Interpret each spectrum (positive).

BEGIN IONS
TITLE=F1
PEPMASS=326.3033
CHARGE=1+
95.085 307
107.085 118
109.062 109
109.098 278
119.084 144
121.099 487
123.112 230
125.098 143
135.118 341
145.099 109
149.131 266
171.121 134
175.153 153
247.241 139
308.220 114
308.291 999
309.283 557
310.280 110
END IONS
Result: Composition C20H40NO2+; not identified further. Elutes at 6.9 min.
Peaks: 95.085 C7H11+; 107.085 C8H11+; 119.084 C9H11+; 121.099 C9H13+; 149.131 C11H17+; 247.241 C18H31+; 308.291 C20H38NO+

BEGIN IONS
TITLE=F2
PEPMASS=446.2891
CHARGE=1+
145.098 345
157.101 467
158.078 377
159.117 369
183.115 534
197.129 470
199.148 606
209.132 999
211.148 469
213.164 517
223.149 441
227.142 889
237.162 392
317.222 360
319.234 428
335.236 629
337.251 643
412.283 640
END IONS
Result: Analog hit: glycocholic acid | CC(CCC(=O)NCC(=O)O)C1CCC2C3C(O)CC4CC(O)CCC4(C)C3CC(O)C12C | [M+H-2H2O]+ | delta +15.9949 | +O. 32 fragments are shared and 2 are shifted. Ion formula C26H40NO5+. Treat the relationship as a lead only. Elutes at 4.5 min.
Peaks: 157.101 C12H13+; 159.117 C12H15+; 183.115 C14H15+; 199.148 C15H19+; 209.132 C16H17+; 211.148 C16H19+; 213.164 C16H21+; 223.149 C17H19+; 227.142 C16H19O+; 237.162 C18H21+; 335.236 C24H31O+; 337.251 C24H33O+

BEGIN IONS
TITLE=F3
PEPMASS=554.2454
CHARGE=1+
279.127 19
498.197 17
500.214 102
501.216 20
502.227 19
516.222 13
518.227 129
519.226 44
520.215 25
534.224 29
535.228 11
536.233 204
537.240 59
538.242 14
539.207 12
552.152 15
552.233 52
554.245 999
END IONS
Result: Formula only (level 4): C28H30F3N7O2, [M+H]+. Elutes at 3.8 min.
Peaks: 518.227 C28H27F3N7+; 519.226 C28H29F2N6O2+; 536.233 C28H29F3N7O+; 554.245 C28H31F3N7O2+ precursor

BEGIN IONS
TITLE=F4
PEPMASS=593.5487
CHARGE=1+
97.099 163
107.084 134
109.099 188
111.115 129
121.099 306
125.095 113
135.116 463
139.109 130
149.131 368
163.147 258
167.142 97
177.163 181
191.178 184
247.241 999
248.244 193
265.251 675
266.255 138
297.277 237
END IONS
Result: Composition C38H73O4+; not identified further. Class: Fatty Acyls. Elutes at 8.4 min.
Peaks: 97.099 C7H13+; 107.084 C8H11+; 111.115 C8H15+; 125.095 C8H13O+; 135.116 C10H15+; 149.131 C11H17+; 163.147 C12H19+; 167.142 C11H19O+; 177.163 C13H21+; 191.178 C14H23+; 247.241 C18H31+; 265.251 C18H33O+; 297.277 C19H37O2+

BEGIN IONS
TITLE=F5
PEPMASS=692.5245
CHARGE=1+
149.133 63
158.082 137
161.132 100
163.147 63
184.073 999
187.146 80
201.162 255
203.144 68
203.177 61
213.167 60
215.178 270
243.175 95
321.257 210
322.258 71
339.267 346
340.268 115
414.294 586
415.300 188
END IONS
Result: phosphatidylcholine; PC 29:0; C37H74NO8P; [M+H]+. Only the total of carbons and double bonds is known. Elutes at 8.5 min.
Peaks: 161.132 C12H17+; 163.147 C12H19+; 184.073 C5H15NO4P+; 187.146 C14H19+; 201.162 C15H21+; 203.144 C14H19O+; 203.177 C15H23+; 215.178 C16H23+; 243.175 C17H23O+; 321.257 C24H33+; 414.294 C19H45NO6P+

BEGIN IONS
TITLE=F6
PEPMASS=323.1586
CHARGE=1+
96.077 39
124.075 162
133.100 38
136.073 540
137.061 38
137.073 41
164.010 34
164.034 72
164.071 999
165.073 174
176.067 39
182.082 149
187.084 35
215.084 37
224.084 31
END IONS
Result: Composition C16H23N2O5+; not identified further. Elutes at 3.1 min.
Peaks: 124.075 C7H10NO+; 164.034 C8H6NO3+; 164.071 C9H10NO2+; 182.082 C9H12NO3+

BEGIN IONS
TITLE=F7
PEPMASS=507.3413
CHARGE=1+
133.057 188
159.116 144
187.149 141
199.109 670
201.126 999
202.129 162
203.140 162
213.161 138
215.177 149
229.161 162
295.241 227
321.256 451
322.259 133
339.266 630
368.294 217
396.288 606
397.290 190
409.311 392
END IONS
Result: Ion C28H47N2O6+, likely [M+H]+ of C28H46N2O6; structure open. Class: Steroids and steroid derivatives. Elutes at 5.0 min.
Ranked candidates for C28H46N2O6 [M+H]+: CC(CCC(=O)NCC(=O)NCC(=O)O)C1CCC2C3CCC4CC(O)CCC4(C)C3CC(O)C12C (in silico) (0.07); CC(CCC(=O)NCC(=O)O)C1CCC2C3C(O)CC4CC(NCC(=O)O)CCC4(C)C3CCC12C (0.04); something else (0.89)
Peaks: 159.116 C12H15+; 199.109 C14H15O+; 201.126 C14H17O+; 203.140 C9H19N2O3+; 213.161 C16H21+; 215.177 C16H23+; 295.241 C22H31+; 339.266 C24H35O+; 368.294 C25H38NO+; 396.288 C26H38NO2+

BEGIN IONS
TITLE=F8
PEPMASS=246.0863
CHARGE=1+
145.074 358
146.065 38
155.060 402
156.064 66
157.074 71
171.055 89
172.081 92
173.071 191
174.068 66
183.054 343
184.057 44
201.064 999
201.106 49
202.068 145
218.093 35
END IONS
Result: Ion C12H12N3O3+, likely [M+H]+ of C12H11N3O3; structure open. Elutes at 2.3 min.
Ranked candidates for C12H11N3O3 [M+H]+: O=CNC(Cc1cnc2ccccc2n1)C(=O)O (in silico) (0.12); something else (0.88)
Peaks: 145.074 C9H9N2+; 155.060 C10H7N2+; 157.074 C10H9N2+; 171.055 C10H7N2O+; 173.071 C10H9N2O+; 183.054 C11H7N2O+; 201.064 C11H9N2O2+

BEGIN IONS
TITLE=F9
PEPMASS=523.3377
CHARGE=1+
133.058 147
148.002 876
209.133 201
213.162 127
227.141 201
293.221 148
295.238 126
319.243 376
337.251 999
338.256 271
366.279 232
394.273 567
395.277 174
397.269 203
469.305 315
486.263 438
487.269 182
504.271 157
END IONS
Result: Level 3: C28H46N2O7 | [M+H]+ | CC(CCC(=O)NCC(=O)NCC(=O)O)C1CCC2C3C(O)CC4CC(O)CCC4(C)C3CC(O)C12C or isomer. Elutes at 4.4 min.
Peaks: 209.133 C16H17+; 213.162 C16H21+; 227.141 C16H19O+; 293.221 C17H29N2O2+; 295.238 C17H31N2O2+; 366.279 C25H36NO+; 394.273 C26H36NO2+; 469.305 C28H41N2O4+

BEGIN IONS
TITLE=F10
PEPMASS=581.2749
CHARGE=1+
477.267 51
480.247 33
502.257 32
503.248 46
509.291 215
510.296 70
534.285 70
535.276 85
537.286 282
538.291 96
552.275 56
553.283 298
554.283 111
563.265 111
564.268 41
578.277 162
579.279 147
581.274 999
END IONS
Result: Ion C34H37N4O5+, likely [M+H]+ of C34H36N4O5; structure open. Class: Tetrapyrroles and derivatives. Elutes at 7.9 min.
Ranked candidates for C34H36N4O5 [M+H]+: C=CC1=C(C)c2cc3nc(c4c5[nH]c(cc6[nH]c(cc1n2)C(C)C6CC)c(C)c5C(=O)OC4=O)C(CCC(=O)OC)C3C (0.25); C=Cc1c2[nH]c(c1C)C=C1NC(=C3CC(=O)OC(=O)c4c3[nH]c(c4C)C=c3[nH]c(c(C)c3CC)=C2)C(CCC(=O)O)C1C (0.11); C=Cc1c2[nH]c(c1C)C=C1NC(=C3c4[nH]c(c(C)c4C(=O)C3C(=O)O)C=c3[nH]c(c(C)c3CC)=C2)C(CCC(=O)O)C1C (0.04); something else (0.60)
Peaks: 477.267 C31H33N4O+; 503.248 C30H35N2O5+; 509.291 C32H37N4O2+; 537.286 C33H37N4O3+; 553.283 C33H37N4O4+; 563.265 C34H35N4O4+; 581.274 C34H37N4O5+ precursor

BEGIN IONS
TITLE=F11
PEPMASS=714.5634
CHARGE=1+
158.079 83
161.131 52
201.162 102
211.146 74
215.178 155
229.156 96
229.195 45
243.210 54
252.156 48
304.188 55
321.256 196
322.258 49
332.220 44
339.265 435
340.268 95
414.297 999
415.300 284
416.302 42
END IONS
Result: Ion C44H76NO6+, likely [M+H]+ of C44H75NO6; structure open. Class: Steroids and steroid derivatives. Elutes at 9.1 min.
Ranked candidates for C44H75NO6 [M+H]+: CCCCCCCCC=CCCCCCCCC(=O)OC1CCC2(C)C(CCC3C2CC(O)C2(C)C(C(C)CCC(=O)NCC(=O)O)CCC32)C1 (in silico) (0.14); something else (0.86)
Peaks: 158.079 C7H12NO3+; 161.131 C12H17+; 201.162 C15H21+; 211.146 C16H19+; 215.178 C16H23+; 229.156 C16H21O+; 229.195 C17H25+; 243.210 C18H27+; 252.156 C14H22NO3+; 304.188 C18H26NO3+; 321.256 C24H33+; 332.220 C20H30NO3+; 339.265 C24H35O+; 414.297 C26H40NO3+

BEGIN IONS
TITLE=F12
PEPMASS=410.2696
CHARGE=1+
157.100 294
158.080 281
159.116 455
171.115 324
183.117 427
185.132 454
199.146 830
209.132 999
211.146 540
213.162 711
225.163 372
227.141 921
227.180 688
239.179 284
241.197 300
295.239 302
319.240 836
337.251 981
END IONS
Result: Composition C26H36NO3+; not identified further. Possibly formed in the source. Elutes at 4.5 min.
Peaks: 157.100 C12H13+; 158.080 C7H12NO3+; 159.116 C12H15+; 171.115 C13H15+; 183.117 C14H15+; 185.132 C14H17+; 199.146 C15H19+; 209.132 C16H17+; 211.146 C16H19+; 213.162 C16H21+; 225.163 C17H21+; 227.141 C16H19O+; 239.179 C18H23+; 295.239 C22H31+; 319.240 C24H31+; 337.251 C24H33O+

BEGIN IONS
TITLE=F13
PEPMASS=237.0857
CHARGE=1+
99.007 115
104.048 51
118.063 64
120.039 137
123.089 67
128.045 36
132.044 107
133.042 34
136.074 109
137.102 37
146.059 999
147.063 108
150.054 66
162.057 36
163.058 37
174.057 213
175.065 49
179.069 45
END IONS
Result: C11H12N2O4, seen as [M+H]+; assigned to Formylkynurenine, NC(CC(=O)c1ccccc1NC=O)C(=O)O. Class: Organooxygen compounds. Elutes at 2.5 min.
Ranked candidates for C11H12N2O4 [M+H]+: Formylkynurenine, NC(CC(=O)c1ccccc1NC=O)C(=O)O (0.92); something else (0.08)
Peaks: 99.007 C4H3O3+; 104.048 C7H6N+; 132.044 C8H6NO+; 136.074 C8H10NO+; 146.059 C9H8NO+; 150.054 C8H8NO2+ (*C(=O)c1ccccc1NC=O); 179.069 C10H11O3+

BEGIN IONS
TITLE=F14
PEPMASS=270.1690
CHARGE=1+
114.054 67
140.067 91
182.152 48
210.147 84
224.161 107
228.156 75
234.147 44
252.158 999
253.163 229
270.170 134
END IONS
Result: Ion C14H24NO4+, likely [M+H]+ of C14H23NO4; structure open. Elutes at 3.0 min.
Ranked candidates for C14H23NO4 [M+H]+: O=C(O)CCCCCCCC(=O)C=CC=NCCO (0.27); CCCCCCCC(=O)C1=C(O)C(CCO)NC1=O (0.05); something else (0.68)
Peaks: 114.054 C5H8NO2+; 182.152 C11H20NO+; 210.147 C12H20NO2+; 224.161 C13H22NO2+; 228.156 C12H22NO3+; 234.147 C14H20NO2+; 252.158 C14H22NO3+; 270.170 C14H24NO4+ precursor

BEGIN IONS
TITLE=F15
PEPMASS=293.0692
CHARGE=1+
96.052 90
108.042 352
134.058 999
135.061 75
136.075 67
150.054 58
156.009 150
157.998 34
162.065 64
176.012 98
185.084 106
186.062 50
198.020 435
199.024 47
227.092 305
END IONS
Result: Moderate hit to N4-Acetylsulfadiazine, CC(=O)Nc1ccc(S(=O)(=O)Nc2ncccn2)cc1; C12H12N4O3S as [M+H]+. The formula is firmer than the structure. Elutes at 2.0 min.
Peaks: 136.075 C8H10NO+; 150.054 C8H8NO2+; 162.065 C8H8N3O+; 198.020 C8H8NO3S+; 227.092 C12H11N4O+

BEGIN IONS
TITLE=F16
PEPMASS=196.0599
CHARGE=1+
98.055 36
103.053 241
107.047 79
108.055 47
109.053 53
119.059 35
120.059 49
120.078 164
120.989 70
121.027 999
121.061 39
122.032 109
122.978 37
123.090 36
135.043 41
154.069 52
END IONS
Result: Composition C9H10NO4+; not identified further. Elutes at 2.7 min.
Peaks: 103.053 C8H7+; 121.027 C7H5O2+; 135.043 C8H7O2+

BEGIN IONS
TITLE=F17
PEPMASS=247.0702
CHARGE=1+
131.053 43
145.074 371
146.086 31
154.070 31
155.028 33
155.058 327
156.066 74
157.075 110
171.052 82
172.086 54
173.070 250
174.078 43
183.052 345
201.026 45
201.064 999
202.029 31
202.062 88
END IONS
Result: Composition C12H11N2O4+; not identified further. Elutes at 2.3 min.
Peaks: 145.074 C9H9N2+; 155.058 C10H7N2+; 157.075 C10H9N2+; 173.070 C10H9N2O+; 201.064 C11H9N2O2+

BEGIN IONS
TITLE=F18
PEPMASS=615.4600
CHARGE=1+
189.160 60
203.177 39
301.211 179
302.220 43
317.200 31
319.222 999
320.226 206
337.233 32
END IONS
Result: Composition C36H64NaO6+; not identified further. Elutes at 6.1 min.
Peaks: 301.211 C18H30NaO2+

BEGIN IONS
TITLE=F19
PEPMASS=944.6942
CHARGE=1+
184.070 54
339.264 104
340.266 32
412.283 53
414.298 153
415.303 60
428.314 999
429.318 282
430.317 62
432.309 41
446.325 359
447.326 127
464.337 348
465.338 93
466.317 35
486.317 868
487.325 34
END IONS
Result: Composition C54H94N3O10+; not identified further. Another ion of the same compound would help confirm this. Elutes at 5.5 min.
Peaks: 184.070 C7H10N3O3+; 412.283 C26H38NO3+; 414.298 C26H40NO3+; 428.314 C27H42NO3+; 432.309 C26H42NO4+; 446.325 C27H44NO4+

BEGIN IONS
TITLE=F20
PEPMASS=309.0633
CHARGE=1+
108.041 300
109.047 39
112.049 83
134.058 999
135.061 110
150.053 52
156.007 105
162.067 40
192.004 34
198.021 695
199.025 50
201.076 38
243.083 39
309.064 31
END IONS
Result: Ion C12H13N4O4S+, likely [M+H]+ of C12H12N4O4S; structure open. Class: Benzene and substituted derivatives. Elutes at 2.2 min.
Ranked candidates for C12H12N4O4S [M+H]+: N-[4-[(6-oxo-1H-pyrimidin-4-yl)sulfamoyl]phenyl]acetamide, CC(=O)Nc1ccc(S(=O)(=O)Nc2cc(=O)[nH]cn2)cc1 (0.23); N-[4-[(5-hydroxypyrimidin-2-yl)sulfamoyl]phenyl]acetamide, CC(=O)Nc1ccc(S(=O)(=O)Nc2ncc(O)cn2)cc1 (0.19); N-[4-[(2-oxo-1H-pyrimidin-6-yl)sulfamoyl]phenyl]acetamide, CC(=O)Nc1ccc(S(=O)(=O)Nc2ccnc(=O)[nH]2)cc1 (0.18); something else (0.40)
Peaks: 112.049 C4H6N3O+; 134.058 C8H8NO+; 150.053 C8H8NO2+; 198.021 C8H8NO3S+; 309.064 C12H13N4O4S+ precursor

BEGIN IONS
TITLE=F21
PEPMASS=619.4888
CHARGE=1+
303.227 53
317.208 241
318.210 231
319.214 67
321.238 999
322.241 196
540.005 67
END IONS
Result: Composition C36H68NaO6+; not identified further. Elutes at 6.3 min.
Peaks: 303.227 C18H32NaO2+

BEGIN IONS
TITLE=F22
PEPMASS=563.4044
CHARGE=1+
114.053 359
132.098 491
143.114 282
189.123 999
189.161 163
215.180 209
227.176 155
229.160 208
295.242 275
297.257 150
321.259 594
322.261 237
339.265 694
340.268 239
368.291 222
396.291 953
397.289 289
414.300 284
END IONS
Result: Ion C32H55N2O6+, likely [M+H]+ of C32H54N2O6; structure open. Class: Steroids and steroid derivatives. Elutes at 5.6 min.
Ranked candidates for C32H54N2O6 [M+H]+: CCC(C)C(NC(=O)CNC(=O)CCC(C)C1CCC2C3CCC4CC(O)CCC4(C)C3CC(O)C12C)C(=O)O (in silico) (0.07); CC(C)CC(NC(=O)CNC(=O)CCC(C)C1CCC2C3CCC4CC(O)CCC4(C)C3CC(O)C12C)C(=O)O (in silico) (0.03); something else (0.90)
Peaks: 114.053 C5H8NO2+; 189.123 C8H17N2O3+; 189.161 C14H21+; 215.180 C16H23+; 227.176 C12H23N2O2+; 295.242 C22H31+; 297.257 C22H33+; 321.259 C17H37O5+; 368.291 C25H38NO+

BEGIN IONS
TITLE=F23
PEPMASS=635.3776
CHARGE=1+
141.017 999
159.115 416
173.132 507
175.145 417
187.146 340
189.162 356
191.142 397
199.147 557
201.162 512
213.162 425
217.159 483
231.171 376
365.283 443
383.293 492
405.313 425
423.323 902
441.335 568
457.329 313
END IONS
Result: Composition C35H55O10+; not identified further. Elutes at 4.9 min.
Peaks: 141.017 C6H5O4+; 159.115 C12H15+; 173.132 C13H17+; 175.145 C13H19+; 187.146 C14H19+; 189.162 C14H21+; 191.142 C13H19O+; 199.147 C15H19+; 201.162 C15H21+; 213.162 C16H21+; 217.159 C15H21O+; 231.171 C16H23O+; 365.283 C26H37O+; 383.293 C26H39O2+; 405.313 C29H41O+; 423.323 C29H43O2+; 441.335 C29H45O3+; 457.329 C29H45O4+

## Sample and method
Source given for the study: animalia
Mass spectrometer: maXis
Preparation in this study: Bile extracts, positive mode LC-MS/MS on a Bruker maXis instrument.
Method: positive mode LC-MS/MS, maXis
Material: bile
Title: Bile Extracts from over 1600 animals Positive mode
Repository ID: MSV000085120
